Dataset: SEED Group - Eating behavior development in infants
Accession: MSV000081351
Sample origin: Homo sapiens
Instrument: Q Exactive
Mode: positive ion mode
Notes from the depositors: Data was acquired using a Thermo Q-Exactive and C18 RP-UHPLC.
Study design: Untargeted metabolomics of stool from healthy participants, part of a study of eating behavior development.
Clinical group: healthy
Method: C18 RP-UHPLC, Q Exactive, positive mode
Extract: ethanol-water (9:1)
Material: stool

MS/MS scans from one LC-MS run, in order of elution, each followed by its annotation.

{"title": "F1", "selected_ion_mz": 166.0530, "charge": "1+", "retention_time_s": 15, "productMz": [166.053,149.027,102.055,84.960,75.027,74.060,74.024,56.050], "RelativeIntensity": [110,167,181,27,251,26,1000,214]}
[M+H]+, C5H11NO3S, CS(=O)CCC(N)C(=O)O, Methionine sulfoxide [level 2].
Peaks:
  m/z 166.053 C5H12NO3S+ precursor
  m/z 149.027 C5H9O3S+ (loss of NH3)
  m/z 102.055 C4H8NO2+ (*CCC(N)C(=O)O)
  m/z 74.060 C3H8NO+ (loss of C2H4O2S)
  m/z 74.024 C2H4NO2+ (loss of C3H8OS)
  m/z 56.050 C3H6N+ (loss of C2H6O3S)

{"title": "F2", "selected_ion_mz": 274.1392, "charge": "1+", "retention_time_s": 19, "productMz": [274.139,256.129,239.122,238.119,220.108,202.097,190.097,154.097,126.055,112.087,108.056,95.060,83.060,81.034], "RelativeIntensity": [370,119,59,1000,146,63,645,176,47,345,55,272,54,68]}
Likely formula C11H19N3O5 ([M+H]+, ion C11H20N3O5+). Confidence 0.99.
Peaks:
  m/z 274.139 C11H20N3O5+ precursor
  m/z 256.129 C11H18N3O4+ (loss of H2O)
  m/z 238.119 C11H16N3O3+ (loss of 2 H2O)
  m/z 220.108 C11H14N3O2+ (loss of 3 H2O)
  m/z 202.097 C11H12N3O+ (loss of H8O4)
  m/z 190.097 C10H12N3O+ (loss of CH8O4)
  m/z 154.097 C7H12N3O+ (loss of C4H8O4)
  m/z 126.055 C6H8NO2+ (loss of C5H12N2O3)
  m/z 112.087 C5H10N3+ (loss of C6H10O5)
  m/z 108.056 C5H6N3+ (loss of C6H14O5)
  m/z 95.060 C5H7N2+ (loss of C6H13NO5)
  m/z 83.060 C4H7N2+ (loss of C7H13NO5)
  m/z 81.034 C5H5O+ (loss of C6H15N3O4)
Structure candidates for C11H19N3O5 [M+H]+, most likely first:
  0.08 O=CC(NCCc1c[nH]cn1)C(O)C(O)C(O)CO (in silico)
  0.05 O=C(CNCCc1cnc[nH]1)C(O)C(O)C(O)CO (in silico)
  0.87 other

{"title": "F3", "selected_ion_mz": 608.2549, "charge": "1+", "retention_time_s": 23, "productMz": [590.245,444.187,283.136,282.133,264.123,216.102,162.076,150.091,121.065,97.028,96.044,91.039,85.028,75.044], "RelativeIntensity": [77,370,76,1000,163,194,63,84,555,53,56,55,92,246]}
Composition C26H42NO15+; not identified further. Confidence 0.97.
Peaks:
  m/z 590.245 C26H40NO14+ (loss of H2O)
  m/z 444.187 C20H30NO10+ (loss of C6H12O5)
  m/z 282.133 C14H20NO5+
  m/z 264.123 C14H18NO4+
  m/z 216.102 C13H14NO2+
  m/z 162.076 C6H12NO4+
  m/z 150.091 C9H12NO+
  m/z 121.065 C8H9O+
  m/z 97.028 C5H5O2+
  m/z 96.044 C5H6NO+
  m/z 91.039 C3H7O3+
  m/z 85.028 C4H5O2+
  m/z 75.044 C3H7O2+

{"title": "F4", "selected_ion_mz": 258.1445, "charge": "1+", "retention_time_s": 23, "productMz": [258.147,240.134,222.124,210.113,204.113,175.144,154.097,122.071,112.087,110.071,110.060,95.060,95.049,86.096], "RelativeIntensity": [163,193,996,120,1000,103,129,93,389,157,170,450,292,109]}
Likely formula C11H19N3O4 ([M+H]+, ion C11H20N3O4+). Confidence 0.92.
Peaks:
  m/z 258.147 C11H20N3O4+ precursor
  m/z 240.134 C11H18N3O3+ (loss of H2O)
  m/z 222.124 C11H16N3O2+ (loss of 2 H2O)
  m/z 204.113 C11H14N3O+ (loss of 3 H2O)
  m/z 175.144 C8H19N2O2+ (loss of C3HNO2)
  m/z 154.097 C7H12N3O+ (loss of C4H8O3)
  m/z 122.071 C6H8N3+ (loss of C5H12O4)
  m/z 112.087 C5H10N3+ (loss of C6H10O4)
  m/z 110.071 C5H8N3+ (loss of C6H12O4)
  m/z 110.060 C6H8NO+ (loss of C5H12N2O3)
  m/z 95.060 C5H7N2+ (loss of C6H13NO4)
  m/z 95.049 C6H7O+ (loss of C5H13N3O3)
  m/z 86.096 C5H12N+ (loss of C6H8N2O4)

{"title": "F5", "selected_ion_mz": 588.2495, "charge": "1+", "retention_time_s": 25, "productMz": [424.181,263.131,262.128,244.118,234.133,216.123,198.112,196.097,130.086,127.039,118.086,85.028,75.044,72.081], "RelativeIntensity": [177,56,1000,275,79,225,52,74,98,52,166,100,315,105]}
Likely formula C23H41NO16 ([M+H]+, ion C23H42NO16+). Confidence 0.96.
Peaks:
  m/z 424.181 C17H30NO11+ (loss of C6H12O5)
  m/z 262.128 C11H20NO6+
  m/z 244.118 C11H18NO5+
  m/z 234.133 C10H20NO5+
  m/z 216.123 C10H18NO4+
  m/z 198.112 C10H16NO3+
  m/z 196.097 C10H14NO3+
  m/z 130.086 C6H12NO2+
  m/z 127.039 C6H7O3+
  m/z 118.086 C5H12NO2+
  m/z 85.028 C4H5O2+
  m/z 75.044 C3H7O2+
  m/z 72.081 C4H10N+

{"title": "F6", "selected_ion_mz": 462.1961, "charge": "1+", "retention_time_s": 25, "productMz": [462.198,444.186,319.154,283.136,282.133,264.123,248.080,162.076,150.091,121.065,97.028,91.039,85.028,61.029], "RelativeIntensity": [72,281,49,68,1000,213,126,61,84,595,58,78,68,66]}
Composition C20H32NO11+; not identified further. Confidence 1.00.
Peaks:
  m/z 462.198 C20H32NO11+ precursor
  m/z 444.186 C20H30NO10+ (loss of H2O)
  m/z 319.154 C18H23O5+ (loss of C2H9NO6)
  m/z 282.133 C14H20NO5+ (loss of C6H12O6)
  m/z 264.123 C14H18NO4+ (loss of C6H14O7)
  m/z 162.076 C6H12NO4+
  m/z 150.091 C9H12NO+
  m/z 121.065 C8H9O+
  m/z 97.028 C5H5O2+
  m/z 91.039 C3H7O3+
  m/z 85.028 C4H5O2+
  m/z 61.029 C2H5O2+

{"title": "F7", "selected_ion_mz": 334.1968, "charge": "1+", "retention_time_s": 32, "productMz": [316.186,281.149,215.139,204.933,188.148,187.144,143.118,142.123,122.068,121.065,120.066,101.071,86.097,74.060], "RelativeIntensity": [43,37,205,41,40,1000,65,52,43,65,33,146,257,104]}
Likely formula C14H27N3O6 ([M+H]+, ion C14H28N3O6+). Class: Polypeptides. Confidence 0.99.
Peaks:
  m/z 316.186 C14H26N3O5+ (loss of H2O)
  m/z 215.139 C10H19N2O3+ (loss of C4H9NO3)
  m/z 187.144 C9H19N2O2+ (loss of C5H9NO4)
  m/z 143.118 C7H15N2O+ (loss of C7H13NO5)
  m/z 142.123 C8H16NO+ (loss of C6H12N2O5)
  m/z 121.065 C8H9O+
  m/z 101.071 C4H9N2O+
  m/z 86.097 C5H12N+
  m/z 74.060 C3H8NO+
Structure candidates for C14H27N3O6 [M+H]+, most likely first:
  0.19 Thr-Leu-Thr, CC(C)CC(NC(=O)C(N)C(C)O)C(=O)NC(C(=O)O)C(C)O
  0.11 Thr-Ile-Thr, CCC(C)C(NC(=O)C(N)C(C)O)C(=O)NC(C(=O)O)C(C)O
  0.70 other

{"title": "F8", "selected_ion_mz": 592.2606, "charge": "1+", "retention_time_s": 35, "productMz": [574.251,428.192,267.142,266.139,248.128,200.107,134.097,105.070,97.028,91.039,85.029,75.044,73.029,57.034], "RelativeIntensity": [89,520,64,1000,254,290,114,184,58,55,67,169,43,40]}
Likely formula C26H41NO14 ([M+H]+, ion C26H42NO14+). Class: Organooxygen compounds. Confidence 0.99.
Peaks:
  m/z 574.251 C26H40NO13+ (loss of H2O)
  m/z 428.192 C20H30NO9+ (loss of C6H12O5)
  m/z 266.139 C14H20NO4+
  m/z 248.128 C14H18NO3+
  m/z 200.107 C13H14NO+
  m/z 134.097 C9H12N+
  m/z 105.070 C8H9+
  m/z 97.028 C5H5O2+
  m/z 91.039 C3H7O3+
  m/z 85.029 C4H5O2+
  m/z 75.044 C3H7O2+
  m/z 73.029 C3H5O2+
  m/z 57.034 C3H5O+

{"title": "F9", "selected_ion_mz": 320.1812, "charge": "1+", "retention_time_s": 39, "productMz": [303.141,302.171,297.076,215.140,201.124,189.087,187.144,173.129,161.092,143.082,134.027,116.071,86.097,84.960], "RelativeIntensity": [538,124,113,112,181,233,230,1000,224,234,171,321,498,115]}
Likely formula C13H25N3O6 ([M+H]+, ion C13H26N3O6+). Confidence 0.99.
Peaks:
  m/z 302.171 C13H24N3O5+ (loss of H2O)
  m/z 215.140 C10H19N2O3+ (loss of C3H7NO3)
  m/z 201.124 C9H17N2O3+ (loss of C4H9NO3)
  m/z 189.087 C7H13N2O4+ (loss of C6H13NO2)
  m/z 187.144 C9H19N2O2+ (loss of C4H7NO4)
  m/z 173.129 C8H17N2O2+ (loss of C5H9NO4)
  m/z 161.092 C6H13N2O3+ (loss of C7H13NO3)
  m/z 143.082 C6H11N2O2+ (loss of C7H15NO4)
  m/z 116.071 C5H10NO2+
  m/z 86.097 C5H12N+
Structure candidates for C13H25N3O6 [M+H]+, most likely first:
  0.07 Ser-Thr-Leu, CC(C)CC(NC(=O)C(NC(=O)C(N)CO)C(C)O)C(=O)O
  0.06 Ser-Thr-Ile, CCC(C)C(NC(=O)C(NC(=O)C(N)CO)C(C)O)C(=O)O
  0.87 other

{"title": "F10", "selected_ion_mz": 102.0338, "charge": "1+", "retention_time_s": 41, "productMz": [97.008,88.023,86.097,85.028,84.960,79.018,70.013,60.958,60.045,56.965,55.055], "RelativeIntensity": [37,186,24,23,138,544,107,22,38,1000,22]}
Not annotated.

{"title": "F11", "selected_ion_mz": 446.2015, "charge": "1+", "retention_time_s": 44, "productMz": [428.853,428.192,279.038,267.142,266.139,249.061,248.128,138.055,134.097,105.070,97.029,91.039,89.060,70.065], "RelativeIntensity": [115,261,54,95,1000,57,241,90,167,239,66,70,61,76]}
Composition C20H32NO10+; not identified further. Confidence 1.00.
Peaks:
  m/z 428.192 C20H30NO9+ (loss of H2O)
  m/z 266.139 C14H20NO4+ (loss of C6H12O6)
  m/z 249.061 C9H13O8+ (loss of C11H19NO2)
  m/z 248.128 C14H18NO3+ (loss of C6H14O7)
  m/z 138.055 C7H8NO2+
  m/z 134.097 C9H12N+
  m/z 105.070 C8H9+
  m/z 97.029 C5H5O2+
  m/z 91.039 C3H7O3+
  m/z 89.060 C4H9O2+
  m/z 70.065 C4H8N+

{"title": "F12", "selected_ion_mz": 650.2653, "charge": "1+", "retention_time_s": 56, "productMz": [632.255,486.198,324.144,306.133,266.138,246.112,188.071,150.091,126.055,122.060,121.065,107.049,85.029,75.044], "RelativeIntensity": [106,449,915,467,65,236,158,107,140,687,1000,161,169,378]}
Ion formula probably C28H44NO16+. Confidence 0.59.
Peaks:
  m/z 632.255 C28H42NO15+ (loss of H2O)
  m/z 486.198 C22H32NO11+ (loss of C6H12O5)
  m/z 324.144 C16H22NO6+
  m/z 306.133 C16H20NO5+
  m/z 266.138 C14H20NO4+
  m/z 246.112 C14H16NO3+
  m/z 188.071 C11H10NO2+
  m/z 150.091 C9H12NO+
  m/z 126.055 C6H8NO2+
  m/z 122.060 C7H8NO+
  m/z 121.065 C8H9O+
  m/z 107.049 C7H7O+
  m/z 85.029 C4H5O2+
  m/z 75.044 C3H7O2+

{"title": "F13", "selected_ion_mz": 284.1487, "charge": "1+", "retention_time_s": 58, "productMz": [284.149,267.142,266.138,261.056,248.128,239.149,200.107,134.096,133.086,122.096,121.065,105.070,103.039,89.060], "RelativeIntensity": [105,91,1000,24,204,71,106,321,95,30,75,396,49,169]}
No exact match. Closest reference: a known compound, OCC(O)C(O)C(O)C(CO)NCCc1ccccc1 ([M+H]+ 286.1649), shifted by -2.0157 (-H2). Ion C14H22NO5+, neutral C14H21NO5. The scaffold is a hypothesis.
Peaks:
  m/z 284.149 C14H22NO5+ precursor
  m/z 266.138 C14H20NO4+ (loss of H2O)
  m/z 248.128 C14H18NO3+ (loss of 2 H2O)
  m/z 134.096 C9H12N+ (loss of C5H10O5)
  m/z 122.096 C8H12N+ (loss of C6H10O5)
  m/z 105.070 C8H9+ (loss of C6H13NO5)

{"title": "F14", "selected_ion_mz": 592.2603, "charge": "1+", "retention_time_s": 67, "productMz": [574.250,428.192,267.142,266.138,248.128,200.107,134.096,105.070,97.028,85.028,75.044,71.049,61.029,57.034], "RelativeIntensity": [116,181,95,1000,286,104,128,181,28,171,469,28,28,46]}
Likely formula C26H41NO14 ([M+H]+, ion C26H42NO14+). Class: Organooxygen compounds. Confidence 0.99.
Peaks:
  m/z 574.250 C26H40NO13+ (loss of H2O)
  m/z 428.192 C20H30NO9+ (loss of C6H12O5)
  m/z 266.138 C14H20NO4+
  m/z 248.128 C14H18NO3+
  m/z 200.107 C13H14NO+
  m/z 134.096 C9H12N+
  m/z 105.070 C8H9+
  m/z 85.028 C4H5O2+
  m/z 75.044 C3H7O2+
  m/z 57.034 C3H5O+

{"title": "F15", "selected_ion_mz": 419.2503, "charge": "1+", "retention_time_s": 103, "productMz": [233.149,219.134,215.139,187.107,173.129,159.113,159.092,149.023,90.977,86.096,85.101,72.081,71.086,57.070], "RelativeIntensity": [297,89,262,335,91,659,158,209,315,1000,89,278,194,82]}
Likely formula C18H34N4O7 ([M+H]+, ion C18H35N4O7+). Confidence 0.95.
Peaks:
  m/z 233.149 C10H21N2O4+ (loss of C8H14N2O3)
  m/z 219.134 C9H19N2O4+
  m/z 215.139 C10H19N2O3+
  m/z 187.107 C8H15N2O3+
  m/z 173.129 C8H17N2O2+
  m/z 159.113 C7H15N2O2+
  m/z 159.092 C10H11N2+
  m/z 149.023 C8H5O3+
  m/z 86.096 C5H12N+
  m/z 85.101 C6H13+
  m/z 72.081 C4H10N+
  m/z 71.086 C5H11+
  m/z 57.070 C4H9+

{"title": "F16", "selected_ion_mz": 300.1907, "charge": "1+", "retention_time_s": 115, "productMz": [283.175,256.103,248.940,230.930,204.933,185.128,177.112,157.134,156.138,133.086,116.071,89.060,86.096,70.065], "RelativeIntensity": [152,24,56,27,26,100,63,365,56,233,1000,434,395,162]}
Likely formula C14H25N3O4 ([M+H]+, ion C14H26N3O4+). Class: Carboxylic acids and derivatives. Confidence 0.99.
Peaks:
  m/z 185.128 C9H17N2O2+ (loss of C5H9NO2)
  m/z 157.134 C8H17N2O+ (loss of C6H9NO3)
  m/z 156.138 C9H18NO+ (loss of C5H8N2O3)
  m/z 116.071 C5H10NO2+ (loss of C9H16N2O2)
  m/z 86.096 C5H12N+
  m/z 70.065 C4H8N+
Structure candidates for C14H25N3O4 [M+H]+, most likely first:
  0.07 Ala-Ile-Pro, CCC(C)C(NC(=O)C(C)N)C(=O)N1CCCC1C(=O)O
  0.07 Leu-Ala-Pro, CC(C)CC(N)C(=O)NC(C)C(=O)N1CCCC1C(=O)O
  0.03 Ala-Leu-Pro, CC(C)CC(NC(=O)C(C)N)C(=O)N1CCCC1C(=O)O
  0.03 Ile-Ala-Pro, CCC(C)C(N)C(=O)NC(C)C(=O)N1CCCC1C(=O)O
  0.80 other

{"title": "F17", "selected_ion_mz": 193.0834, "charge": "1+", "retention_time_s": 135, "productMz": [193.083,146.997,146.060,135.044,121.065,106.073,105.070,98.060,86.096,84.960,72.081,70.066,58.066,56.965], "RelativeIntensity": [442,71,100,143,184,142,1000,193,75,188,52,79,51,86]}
Composition C9H14NaO3+; not identified further. Another ion of the same compound would help confirm this. Confidence 0.97.
Peaks:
  m/z 193.083 C9H14NaO3+ precursor
  m/z 121.065 C8H9O+ (loss of CH5NaO2)
  m/z 105.070 C8H9+ (loss of CH5NaO3)

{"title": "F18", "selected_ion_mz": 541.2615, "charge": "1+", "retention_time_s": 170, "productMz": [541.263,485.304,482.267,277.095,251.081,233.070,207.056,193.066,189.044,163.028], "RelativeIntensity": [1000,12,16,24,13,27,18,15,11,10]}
Unassigned.

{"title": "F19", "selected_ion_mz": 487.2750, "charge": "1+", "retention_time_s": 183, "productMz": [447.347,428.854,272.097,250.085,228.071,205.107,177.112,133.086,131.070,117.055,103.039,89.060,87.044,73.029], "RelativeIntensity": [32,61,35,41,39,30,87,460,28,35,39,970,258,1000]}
Likely formula C21H42O12 ([M+H]+, ion C21H43O12+). Confidence 0.82.
Peaks:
  m/z 177.112 C8H17O4+
  m/z 89.060 C4H9O2+
  m/z 87.044 C4H7O2+
  m/z 73.029 C3H5O2+
Structure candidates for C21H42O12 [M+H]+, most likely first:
  0.20 O=C(O)CCOCCOCCOCCOCCOCCOCCOCCOCCOCCO
  0.14 COC(=O)COCCOCCOCCOCCOCCOCCOCCOCCOCCO
  0.66 other

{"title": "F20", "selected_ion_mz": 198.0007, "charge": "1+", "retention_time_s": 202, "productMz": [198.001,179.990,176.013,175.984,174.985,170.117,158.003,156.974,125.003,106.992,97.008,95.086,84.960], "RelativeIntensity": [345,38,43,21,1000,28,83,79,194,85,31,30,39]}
Unassigned.

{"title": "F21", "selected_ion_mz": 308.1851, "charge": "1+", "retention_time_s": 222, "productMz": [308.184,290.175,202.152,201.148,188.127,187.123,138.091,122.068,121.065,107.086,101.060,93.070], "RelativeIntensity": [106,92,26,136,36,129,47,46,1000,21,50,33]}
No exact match. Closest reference: 3-hydroxynonanoyl tyramine, CCCCCCC(O)CC(=O)NCCc1ccc(O)cc1 ([M+H-H2O]+ 276.1958), shifted by +31.9898 (+O2). That gives C17H26NO4+. The scaffold is a hypothesis.
Peaks:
  m/z 308.184 C17H26NO4+ precursor
  m/z 138.091 C8H12NO+ (loss of C9H14O3)
  m/z 121.065 C8H9O+ (loss of C9H17NO3)
  m/z 101.060 C5H9O2+
  m/z 93.070 C7H9+

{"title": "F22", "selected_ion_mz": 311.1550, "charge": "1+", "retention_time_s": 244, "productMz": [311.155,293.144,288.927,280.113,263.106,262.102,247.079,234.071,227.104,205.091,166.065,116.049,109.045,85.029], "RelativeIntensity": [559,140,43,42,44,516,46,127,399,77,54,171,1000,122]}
Best structure, with high confidence: N-desmethyl-citalopram, CNCCCC1(c2ccc(F)cc2)OCc2cc(C#N)ccc21 (C19H19FN2O, [M+H]+). Confidence 0.93.
Peaks:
  m/z 311.155 C19H20FN2O+ precursor
  m/z 293.144 C19H18FN2+ (loss of H2O)
  m/z 280.113 C18H15FNO+ (loss of CH5N)
  m/z 262.102 C18H13FN+ (loss of CH7NO)
  m/z 234.071 C16H9FN+ (loss of C3H11NO)
  m/z 166.065 C12H8N+ (loss of C7H12FNO)
  m/z 116.049 C8H6N+ (loss of C11H14FNO)
  m/z 109.045 C7H6F+ fluorobenzyl
Structure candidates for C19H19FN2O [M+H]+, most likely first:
  0.93 N-desmethyl-citalopram, CNCCCC1(c2ccc(F)cc2)OCc2cc(C#N)ccc21
  0.07 other

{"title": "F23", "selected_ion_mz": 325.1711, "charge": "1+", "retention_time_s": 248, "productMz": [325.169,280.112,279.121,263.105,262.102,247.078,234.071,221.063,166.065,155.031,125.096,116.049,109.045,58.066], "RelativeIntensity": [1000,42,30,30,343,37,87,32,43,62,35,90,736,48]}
[M+H]+ of Citalopram (C20H21FN2O); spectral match. CN(C)CCCC1(c2ccc(F)cc2)OCc2cc(C#N)ccc21.
Peaks:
  m/z 325.169 C20H22FN2O+ precursor
  m/z 280.112 C18H15FNO+ (loss of C2H7N)
  m/z 262.102 C18H13FN+ (loss of C2H9NO)
  m/z 166.065 C12H8N+ (loss of C8H14FNO)
  m/z 116.049 C8H6N+
  m/z 109.045 C7H6F+ fluorobenzyl
  m/z 58.066 C3H8N+ dimethyliminium

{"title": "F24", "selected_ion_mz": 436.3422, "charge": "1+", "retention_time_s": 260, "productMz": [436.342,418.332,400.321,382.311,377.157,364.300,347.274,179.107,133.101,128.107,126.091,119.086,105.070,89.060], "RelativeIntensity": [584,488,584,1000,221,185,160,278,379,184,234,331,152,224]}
Likely formula C26H45NO4 ([M+H]+, ion C26H46NO4+). Confidence 0.95.
Peaks:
  m/z 436.342 C26H46NO4+ precursor
  m/z 418.332 C26H44NO3+ (loss of H2O)
  m/z 400.321 C26H42NO2+ (loss of 2 H2O)
  m/z 382.311 C26H40NO+ (loss of 3 H2O)
  m/z 364.300 C26H38N+ (loss of H8O4)
  m/z 347.274 C26H35+ (loss of H11NO4)
  m/z 179.107 C11H15O2+
  m/z 128.107 C7H14NO+
  m/z 126.091 C7H12NO+
  m/z 119.086 C9H11+
  m/z 105.070 C8H9+

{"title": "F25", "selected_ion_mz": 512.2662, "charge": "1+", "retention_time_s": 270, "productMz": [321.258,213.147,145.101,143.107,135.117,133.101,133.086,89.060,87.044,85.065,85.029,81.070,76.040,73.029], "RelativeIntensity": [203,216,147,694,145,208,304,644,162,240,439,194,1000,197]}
Composition C26H42NO7S+; not identified further. Class: Steroids and steroid derivatives. Confidence 0.92.
Peaks:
  m/z 321.258 C24H33+ (loss of C2H9NO7S)
  m/z 213.147 C12H21O3+
  m/z 145.101 C11H13+
  m/z 143.107 C8H15O2+
  m/z 135.117 C10H15+
  m/z 87.044 C4H7O2+
  m/z 85.065 C5H9O+
  m/z 85.029 C4H5O2+
  m/z 81.070 C6H9+
  m/z 76.040 C2H6NO2+
  m/z 73.029 C3H5O2+
Structure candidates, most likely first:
  0.12 CC(CCC(=O)NCC(=O)O)C1CCC2C3CC=C4CC(OS(=O)(=O)O)CCC4(C)C3CCC12C as [M+H]+
  0.04 CC(CCC(=O)NCC(=O)O)C1CCC2C3C(O)CC4CC(OS(=O)(=O)O)CCC4(C)C3CCC12C as [M+H-H2O]+
  0.84 other

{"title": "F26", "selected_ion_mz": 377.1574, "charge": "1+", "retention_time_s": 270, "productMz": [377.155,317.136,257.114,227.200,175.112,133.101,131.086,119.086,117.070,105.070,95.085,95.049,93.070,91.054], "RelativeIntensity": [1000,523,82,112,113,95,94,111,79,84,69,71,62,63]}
Likely formula C18H26O7 ([M+Na]+, ion C18H26NaO7+). Confidence 0.98.
Peaks:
  m/z 377.155 C18H26NaO7+ precursor
  m/z 317.136 C16H22NaO5+ (loss of C2H4O2)
  m/z 257.114 C14H18NaO3+ (loss of C4H8O4)
  m/z 175.112 C12H15O+
  m/z 131.086 C10H11+
  m/z 119.086 C9H11+
  m/z 117.070 C9H9+
  m/z 105.070 C8H9+
  m/z 95.085 C7H11+
  m/z 95.049 C6H7O+
  m/z 93.070 C7H9+
  m/z 91.054 C7H7+
Structure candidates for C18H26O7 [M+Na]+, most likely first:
  0.33 CC(=O)OCC(OC(C)=O)C(OC(C)=O)C1CC(C)=C(C)CC1C=O
  0.03 COC(=O)C=CCCCCC1C(OC(C)=O)CC(OC(C)=O)C1C=O
  0.03 COC(=O)CC=C(C)C(C)C1C=CC(OC(C)=O)C(COC(C)=O)O1
  0.61 other

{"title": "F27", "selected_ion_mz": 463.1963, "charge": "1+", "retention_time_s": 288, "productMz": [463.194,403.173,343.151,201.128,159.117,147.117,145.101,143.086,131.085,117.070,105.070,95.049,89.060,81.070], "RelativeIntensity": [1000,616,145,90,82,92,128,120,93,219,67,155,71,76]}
Likely formula C22H32O9 ([M+Na]+, ion C22H32NaO9+). Confidence 0.95.
Peaks:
  m/z 463.194 C22H32NaO9+ precursor
  m/z 403.173 C20H28NaO7+ (loss of C2H4O2)
  m/z 343.151 C18H24NaO5+ (loss of C4H8O4)
  m/z 201.128 C14H17O+
  m/z 159.117 C12H15+
  m/z 147.117 C11H15+
  m/z 145.101 C11H13+
  m/z 143.086 C11H11+
  m/z 131.085 C10H11+
  m/z 117.070 C9H9+
  m/z 105.070 C8H9+
  m/z 95.049 C6H7O+
  m/z 89.060 C4H9O2+
  m/z 81.070 C6H9+

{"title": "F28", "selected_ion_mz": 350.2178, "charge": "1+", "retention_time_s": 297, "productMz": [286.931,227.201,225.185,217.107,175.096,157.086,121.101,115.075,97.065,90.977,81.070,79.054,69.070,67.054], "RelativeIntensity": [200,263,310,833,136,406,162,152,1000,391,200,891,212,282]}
Likely formula C16H28O7 ([M+NH4]+, ion C16H32NO7+). Confidence 0.92.
Peaks:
  m/z 227.201 C14H27O2+ (loss of C2H5NO5)
  m/z 225.185 C14H25O2+ (loss of C2H7NO5)
  m/z 217.107 C10H17O5+ (loss of C6H15NO2)
  m/z 175.096 C8H15O4+ (loss of C8H17NO3)
  m/z 157.086 C8H13O3+ (loss of C8H19NO4)
  m/z 121.101 C9H13+
  m/z 115.075 C6H11O2+
  m/z 97.065 C6H9O+
  m/z 81.070 C6H9+
  m/z 79.054 C6H7+
  m/z 69.070 C5H9+
  m/z 67.054 C5H7+

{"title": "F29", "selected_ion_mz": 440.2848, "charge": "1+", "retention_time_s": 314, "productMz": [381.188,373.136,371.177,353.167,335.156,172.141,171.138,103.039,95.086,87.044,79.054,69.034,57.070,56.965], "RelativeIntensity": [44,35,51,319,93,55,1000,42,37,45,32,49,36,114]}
Likely formula C20H38O9 ([M+NH4]+, ion C20H42NO9+). Confidence 0.98.
Peaks:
  m/z 171.138 C10H19O2+
  m/z 103.039 C4H7O3+
  m/z 87.044 C4H7O2+
  m/z 69.034 C4H5O+
Structure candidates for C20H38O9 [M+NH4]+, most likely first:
  0.48 CCCCCCCC(=O)OCCOCCOCCOCCOCCOCC(=O)O
  0.14 CCCCC(CC)C(=O)OCCOCCOCCOCCOCCOCC(=O)O
  0.38 other

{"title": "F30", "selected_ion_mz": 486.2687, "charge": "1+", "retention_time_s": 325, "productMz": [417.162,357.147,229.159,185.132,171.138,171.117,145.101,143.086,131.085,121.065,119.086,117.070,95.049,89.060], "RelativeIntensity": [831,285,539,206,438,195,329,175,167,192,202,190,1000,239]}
Likely formula C24H36O9 ([M+NH4]+, ion C24H40NO9+). Confidence 0.97.
Peaks:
  m/z 229.159 C16H21O+
  m/z 185.132 C14H17+
  m/z 171.138 C10H19O2+
  m/z 171.117 C13H15+
  m/z 145.101 C11H13+
  m/z 143.086 C11H11+
  m/z 131.085 C10H11+
  m/z 121.065 C8H9O+
  m/z 119.086 C9H11+
  m/z 117.070 C9H9+
  m/z 95.049 C6H7O+
  m/z 89.060 C4H9O2+
